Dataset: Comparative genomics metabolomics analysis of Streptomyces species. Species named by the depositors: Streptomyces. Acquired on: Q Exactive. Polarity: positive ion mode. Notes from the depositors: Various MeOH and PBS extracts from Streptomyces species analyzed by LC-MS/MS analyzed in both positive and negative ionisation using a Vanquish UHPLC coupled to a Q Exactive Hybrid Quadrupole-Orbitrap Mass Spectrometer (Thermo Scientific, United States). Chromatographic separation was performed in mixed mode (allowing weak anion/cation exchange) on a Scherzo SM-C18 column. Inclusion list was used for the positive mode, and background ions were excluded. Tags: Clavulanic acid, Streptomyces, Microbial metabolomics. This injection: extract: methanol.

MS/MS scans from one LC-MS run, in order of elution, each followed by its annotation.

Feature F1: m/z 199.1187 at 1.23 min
top [>60%] | 139.098 [C6H11N4+], 181.108 [C8H13N4O+]
mid [5-25%] | 70.066 [C4H8N+], 97.076 [C5H9N2+], 98.060 [C5H8NO+], 110.072 [C5H8N3+], 139.073, 163.098 [C8H11N4+]
low [<5%] | 121.076, 126.090, 127.073
Annotation?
Likely formula C8H14N4O2 ([M+H]+, ion C8H15N4O2+). (p = 0.88)

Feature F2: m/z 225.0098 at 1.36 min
top [>60%] | 165.007 [C5H6KN2O2+]
high [25-60%] | 137.012 [C4H6KN2O+], 155.022 [C4H8KN2O2+]
mid [5-25%] | 146.996 [C5H4KN2O+], 183.017, 225.010 [C7H10KN2O2S+ (precursor)]
low [<5%] | 119.001, 188.023, 207.099
Identity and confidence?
Tentative composition C7H10KN2O2S+. (p = 0.85)

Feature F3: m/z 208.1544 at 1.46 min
top [>60%] | 146.118 [C7H16NO2+], 208.154 [C9H22NO4+ (precursor)]
mid [5-25%] | 70.066 [C4H8N+], 74.061 [C3H8NO+], 88.076 [C4H10NO+], 132.102 [C6H14NO2+], 139.017, 150.113 [C6H16NO3+]
low [<5%] | 86.097, 96.081 [C6H10N+], 108.017, 109.015, 114.092 [C6H12NO+], 138.018
Which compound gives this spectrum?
Ion formula C9H22NO4+; adduct and structure open. (p = 1.00).
Chance of each structure for C9H22NO4 [M]+: tris(2-hydroxyethyl)-(2-hydroxypropyl)azanium, CC(O)C[N+](CCO)(CCO)CCO (0.19); not listed (0.81)

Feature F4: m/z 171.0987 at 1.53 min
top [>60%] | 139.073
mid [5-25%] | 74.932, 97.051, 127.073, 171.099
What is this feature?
Likely formula C5H10N6O ([M+H]+, ion C5H11N6O+). Class: Triazines. (p = 0.98).
Chance of each structure for C5H10N6O [M+H]+: 2-N-(methoxymethyl)-1,3,5-triazine-2,4,6-triamine, COCNc1nc(N)nc(N)n1 (0.46); not listed (0.54)

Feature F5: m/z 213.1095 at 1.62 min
top [>60%] | 195.099 [C7H11N6O+], 213.109 [C7H13N6O2+ (precursor)]
high [25-60%] | 139.073
mid [5-25%] | 101.004, 127.073, 153.089, 167.104 [C6H11N6+], 181.083 [C6H9N6O+]
low [<5%] | 85.051, 88.076, 148.972, 150.951, 151.073, 183.099
What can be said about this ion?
Likely formula C7H12N6O2 ([M+H]+, ion C7H13N6O2+). (p = 0.74)

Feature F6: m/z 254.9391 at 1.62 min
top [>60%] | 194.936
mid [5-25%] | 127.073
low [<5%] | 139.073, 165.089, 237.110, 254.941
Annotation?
Not annotated.

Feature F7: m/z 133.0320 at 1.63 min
top [>60%] | 87.027 [C4H7S+]
high [25-60%] | 133.032 [C5H9O2S+ (precursor)]
mid [5-25%] | 85.011 [C4H5S+], 85.029 [C4H5O2+], 105.001 [C3H5O2S+], 127.073
low [<5%] | 74.991, 75.027, 77.006, 85.052, 105.037 [C4H9OS+]
What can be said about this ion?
Likely formula C5H8O2S ([M+H]+, ion C5H9O2S+). (p = 0.92).
Chance of each structure for C5H8O2S [M+H]+: 3-methylsulfanyloxolan-2-one, CSC1CCOC1=O (0.49); C=CCOC(=O)SC (in silico) (0.04); not listed (0.47)

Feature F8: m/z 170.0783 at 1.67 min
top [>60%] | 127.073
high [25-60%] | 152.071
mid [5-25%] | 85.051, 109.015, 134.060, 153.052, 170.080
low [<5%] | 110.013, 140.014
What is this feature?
Likely formula C4H7N7O ([M+H]+, ion C4H8N7O+). (p = 0.96).
Chance of each structure for C4H7N7O [M+H]+: (4,6-diamino-1,3,5-triazin-2-yl)urea, NC(=O)Nc1nc(N)nc(N)n1 (0.43); not listed (0.57)

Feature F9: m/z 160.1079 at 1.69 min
top [>60%] | 160.108 [C6H14N3O2+ (precursor)]
high [25-60%] | 86.061 [C4H8NO+], 87.045 [C4H7O2+], 104.071 [C4H10NO2+]
mid [5-25%] | 74.072, 108.017, 114.055 [C5H8NO2+], 125.071 [C6H9N2O+]
low [<5%] | 79.022, 80.025 [C3H2N3+], 81.018, 82.021, 101.060 [C5H9O2+], 142.098
What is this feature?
Likely formula C6H13N3O2 ([M+H]+, ion C6H14N3O2+). (p = 0.98).
Chance of each structure for C6H13N3O2 [M+H]+: 4-[(N'-methylcarbamimidoyl)amino]butanoic acid, CN=C(N)NCCCC(=O)O (0.48); not listed (0.52)

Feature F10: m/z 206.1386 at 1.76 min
top [>60%] | 101.060 [C5H9O2+], 188.128 [C9H18NO3+], 206.139 [C9H20NO4+ (precursor)]
high [25-60%] | 144.102 [C7H14NO2+], 171.125
mid [5-25%] | 70.066 [C4H8N+], 86.061 [C4H8NO+], 88.076 [C4H10NO+], 98.097 [C6H12N+], 106.087 [C4H12NO2+], 126.092 [C7H12NO+], 128.107 [C7H14NO+], 130.086 [C6H12NO2+]
low [<5%] | 102.092, 104.071, 110.097, 114.092, 146.118
Best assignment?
Likely formula C9H19NO4 ([M+H]+, ion C9H20NO4+). (p = 0.94)

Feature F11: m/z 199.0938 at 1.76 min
top [>60%] | 139.073
high [25-60%] | 199.094 [C6H11N6O2+ (precursor)]
mid [5-25%] | 127.073, 153.088, 181.083 [C6H9N6O+]
What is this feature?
Likely formula C6H10N6O2 ([M+H]+, ion C6H11N6O2+). (p = 0.82).
Chance of each structure for C6H10N6O2 [M+H]+: COCC(=O)Nc1nc(N)nc(N)n1 (in silico) (0.16); not listed (0.84)

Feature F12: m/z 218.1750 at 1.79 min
top [>60%] | 118.087 [C5H12NO2+]
high [25-60%] | 78.056 [C2H8NO2+]
mid [5-25%] | 85.029 [C4H5O2+], 123.117 [C9H15+], 157.976, 174.985, 175.986, 218.175 [C11H24NO3+ (precursor)]
low [<5%] | 74.061, 81.071, 85.065 [C5H9O+], 99.044 [C5H7O2+], 102.092 [C5H12NO+], 156.975
Best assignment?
Ion formula C11H24NO3+; adduct and structure open. (p = 1.00)
